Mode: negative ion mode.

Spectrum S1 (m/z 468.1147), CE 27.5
mz=61.988 int=1000 / mz=169.014 int=391 = C7H5O5- / mz=125.024 int=262 = C6H5O3- / mz=123.009 int=64 / mz=307.190 int=41 / mz=59.014 int=39 / mz=107.014 int=37 / mz=393.049 int=36 / mz=168.006 int=30 / mz=300.999 int=26
Annotation: Formula only (level 4): ion C20H22NO12-; adduct uncertain.

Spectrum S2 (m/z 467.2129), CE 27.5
mz=59.014 int=1000 = C2H3O2- / mz=163.061 int=719 = C6H11O5- / mz=101.024 int=466 = C4H5O3- / mz=407.192 int=354 = C18H31O10- (loss of C2H4O2) / mz=89.025 int=324 = C3H5O3- / mz=71.014 int=279 = C3H3O2- / mz=205.072 int=253 = C8H13O6- / mz=73.029 int=247 = C3H5O2- / mz=103.040 int=192 = C4H7O3- / mz=125.025 int=146 = C6H5O3-
Annotation: Composition C20H35O12-; not identified further. (p = 1.00).

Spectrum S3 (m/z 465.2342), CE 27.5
mz=89.024 int=1000 = C3H5O3- / mz=59.014 int=958 = C2H3O2- / mz=71.014 int=696 = C3H3O2- / mz=131.035 int=558 = C5H7O4- / mz=101.024 int=421 = C4H5O3- / mz=191.056 int=339 = C7H11O6- / mz=149.046 int=338 = C5H9O5- / mz=113.024 int=241 = C5H5O3- / mz=125.024 int=238 = C6H5O3- / mz=119.035 int=231 = C4H7O4-
Annotation: Composition C21H37O11-; not identified further. (p = 1.00).

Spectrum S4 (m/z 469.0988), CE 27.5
mz=201.056 int=1000 = C12H9O3- / mz=307.046 int=699 = C14H11O8- / mz=469.098 int=607 = C20H21O13- precursor / mz=263.056 int=274 = C13H11O6- / mz=245.046 int=135 = C13H9O5- / mz=202.059 int=61 / mz=200.047 int=58 / mz=157.066 int=52 = C11H9O- / mz=173.061 int=46 = C11H9O2- / mz=308.049 int=41
Annotation: C20H21O13-; most likely C20H22O13 as [M-H]-. No structure assigned. (p = 0.99).

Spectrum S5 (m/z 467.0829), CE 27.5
mz=467.083 int=1000 = C20H19O13- precursor / mz=169.014 int=414 = C7H5O5- / mz=152.011 int=323 = C7H4O4-• / mz=125.024 int=288 = C6H5O3- / mz=108.022 int=263 = C6H4O2-• / mz=423.093 int=237 = C19H19O11- (loss of CO2) / mz=315.072 int=145 = C13H15O9- / mz=109.030 int=142 = C6H5O2- / mz=153.019 int=107 = C7H5O4- / mz=123.009 int=97
Annotation: C20H19O13-; most likely C20H20O13 as [M-H]-. No structure assigned. (p = 1.00).

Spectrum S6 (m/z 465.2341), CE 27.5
mz=89.024 int=1000 = C3H5O3- / mz=59.014 int=973 = C2H3O2- / mz=71.014 int=683 = C3H3O2- / mz=131.035 int=559 = C5H7O4- / mz=101.024 int=452 = C4H5O3- / mz=149.046 int=352 = C5H9O5- / mz=191.056 int=321 = C7H11O6- / mz=119.035 int=260 = C4H7O4- / mz=113.025 int=240 = C5H5O3- / mz=179.056 int=238 = C6H11O6-
Annotation: Composition C21H37O11-; not identified further. (p = 1.00).

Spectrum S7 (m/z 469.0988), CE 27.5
mz=263.056 int=1000 = C13H11O6- / mz=307.046 int=952 = C14H11O8- / mz=469.098 int=895 = C20H21O13- precursor / mz=201.056 int=564 = C12H9O3- / mz=157.066 int=136 = C11H9O- / mz=203.035 int=135 = C11H7O4- / mz=308.049 int=85 / mz=190.027 int=79 / mz=125.025 int=75 = C6H5O3- / mz=173.060 int=71 = C11H9O2-
Annotation: C20H21O13-; most likely C20H22O13 as [M-H]-. No structure assigned. (p = 0.98).

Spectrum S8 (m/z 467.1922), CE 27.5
mz=467.192 int=1000 = C23H31O10- precursor / mz=169.014 int=273 = C7H5O5- / mz=125.025 int=183 = C6H5O3- / mz=211.025 int=158 = C9H7O6- / mz=123.009 int=101 / mz=271.046 int=96 = C11H11O8- / mz=151.004 int=83 / mz=59.014 int=68 = C2H3O2- / mz=168.007 int=62 = C7H4O5-• / mz=139.004 int=45
Annotation: C23H31O10-; most likely C23H32O10 as [M-H]-. No structure assigned. (p = 0.99).
Candidates for C23H32O10 [M-H]-, with the chance of each: CC1=CCC(C(C)(C)OC2OC(COC(=O)c3cc(O)c(O)c(O)c3)C(O)C(O)C2O)CC1 (0.12) | CC1(C)C2CCC1(C)C(OC1OC(COC(=O)c3cc(O)c(O)c(O)c3)C(O)C(O)C1O)C2 (in silico) (0.03) | none of these (0.85)

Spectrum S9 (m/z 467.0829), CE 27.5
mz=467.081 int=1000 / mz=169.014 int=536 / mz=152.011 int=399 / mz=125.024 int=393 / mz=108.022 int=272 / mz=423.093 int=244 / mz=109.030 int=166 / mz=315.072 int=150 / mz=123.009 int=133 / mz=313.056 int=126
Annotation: No annotation.

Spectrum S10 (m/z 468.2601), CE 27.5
mz=61.988 int=1000 / mz=169.014 int=196 = C7H5O5- / mz=125.025 int=165 = C6H5O3- / mz=123.009 int=39 / mz=107.014 int=25
Annotation: Precursor ion composition C24H38NO8-; no structure assigned.

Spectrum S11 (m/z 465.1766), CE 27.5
mz=465.176 int=1000 = C23H29O10- precursor / mz=303.124 int=457 = C17H19O5- / mz=169.014 int=176 = C7H5O5- / mz=189.056 int=141 = C11H9O3- / mz=190.063 int=141 = C11H10O3-• / mz=125.025 int=107 = C6H5O3- / mz=209.009 int=92 = C9H5O6- / mz=175.040 int=64 = C10H7O3- / mz=302.115 int=54 / mz=166.027 int=46 = C8H6O4-•
Annotation: C23H29O10-; most likely C23H30O10 as [M-H]-. No structure assigned. (p = 0.98).

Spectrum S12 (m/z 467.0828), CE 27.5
mz=467.083 int=1000 = C20H19O13- precursor / mz=169.014 int=365 = C7H5O5- / mz=152.011 int=318 = C7H4O4-• / mz=125.024 int=222 = C6H5O3- / mz=423.093 int=217 = C19H19O11- (loss of CO2) / mz=108.022 int=213 = C6H4O2-• / mz=315.072 int=136 = C13H15O9- / mz=109.030 int=112 = C6H5O2- / mz=153.019 int=90 = C7H5O4- / mz=123.009 int=82
Annotation: C20H19O13-; most likely C20H20O13 as [M-H]-. No structure assigned. (p = 1.00).

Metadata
Organism listed for the study: Toxicodendron succedaneum
Instrument: Q Exactive
Project: Reference metabolome of Toxicodendron succedaneum, several tissues, redundant spectra removed
